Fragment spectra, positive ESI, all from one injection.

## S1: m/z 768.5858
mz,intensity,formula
133.085,12,
141.052,6,
184.072,100,C5H15NO4P+
185.075,13,
195.006,6,
259.163,6,
280.836,6,
636.255,6,
709.507,9,
725.508,8,
Identity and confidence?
[M+H]+ of PC O-36:4, C44H82NO7P (rule-based lipid annotation). RT 6.9 min.

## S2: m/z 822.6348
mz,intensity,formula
134.997,9,
184.072,100,C9H12O4+•
185.075,16,
214.102,9,
269.236,9,
326.909,11,
455.021,10,
553.253,14,
807.634,11,
822.636,19,precursor
What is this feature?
Lipid: PC O-40:5 (C48H88NO7P, [M+H]+). RT 7.0 min.

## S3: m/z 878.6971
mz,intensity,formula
140.065,8,
177.111,9,
184.073,100,C5H15NO4P+
185.077,10,
408.321,10,C21H47NO4P+
577.519,9,C37H69O4+
782.574,12,
810.587,17,
876.691,11,
878.709,13,
Identity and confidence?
[M+H]+ of PC O-44:5, C52H96NO7P (rule-based lipid annotation). Only the total of carbons and double bonds is known. RT 7.6 min.

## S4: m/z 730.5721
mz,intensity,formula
98.991,4,
184.072,100,C5H15NO4P+
307.298,5,C21H39O+
309.295,4,
337.272,11,C21H37O3+
339.288,31,C21H39O3+
340.295,13,
392.290,5,C20H43NO4P+
590.564,5,C35H77NO3P+ (loss of C6H4O4)
591.576,4,
Which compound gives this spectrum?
Composition C41H81NO7P+; not identified further. Class: Glycerophospholipids. RT 8.1 min.

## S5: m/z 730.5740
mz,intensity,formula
184.073,100,C5H15NO4P+
185.075,10,
307.297,12,
337.274,9,C21H37O3+
339.288,76,C21H39O3+
340.291,13,
392.291,19,C20H43NO4P+
466.324,8,
589.557,16,C39H73O3+ (loss of C2H8NO4P)
590.548,8,C38H72NO3+ (loss of C3H9O4P)
What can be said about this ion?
Composition C41H81NO7P+; not identified further. Class: Glycerophospholipids. RT 8.6 min.

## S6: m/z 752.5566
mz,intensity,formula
184.073,100,C5H15NO4P+
185.076,13,
186.079,5,
339.288,4,C21H39O3+
361.272,16,C23H37O3+
363.284,7,
748.610,4,
749.616,5,
Which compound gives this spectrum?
Composition C43H79NO7P+; not identified further. Class: Glycerophospholipids. RT 8.9 min.

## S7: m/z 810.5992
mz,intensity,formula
184.073,100,C5H15NO4P+
207.997,30,
208.997,15,
337.271,32,
339.287,34,C21H39O3+
361.276,16,
522.558,16,C35H72NO+
523.562,17,
808.615,14,
810.597,16,precursor
What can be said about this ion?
Level 3: PC 38:4 | C46H84NO8P | [M+H]+. Only the total of carbons and double bonds is known. RT 10.4 min.

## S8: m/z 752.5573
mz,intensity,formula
164.007,42,
184.073,100,
185.080,19,C9H13O4+
186.073,21,C6H13NNaO4+
213.112,27,C11H17O4+
361.270,34,C21H38NaO3+
420.892,14,
495.577,17,
709.519,15,
711.516,14,
Identity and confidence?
Composition C41H80NNaO7P+; not identified further. Another ion of the same compound would help confirm this. RT 13.1 min.

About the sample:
Species named by the depositors: Pseudomonas aeruginosa group
Instrument: maXis
Study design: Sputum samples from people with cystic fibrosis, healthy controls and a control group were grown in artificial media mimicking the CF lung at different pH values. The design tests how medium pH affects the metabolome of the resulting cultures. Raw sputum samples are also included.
Material: sputum (uncultured)
Title: WinCF pH Experiments
Accession: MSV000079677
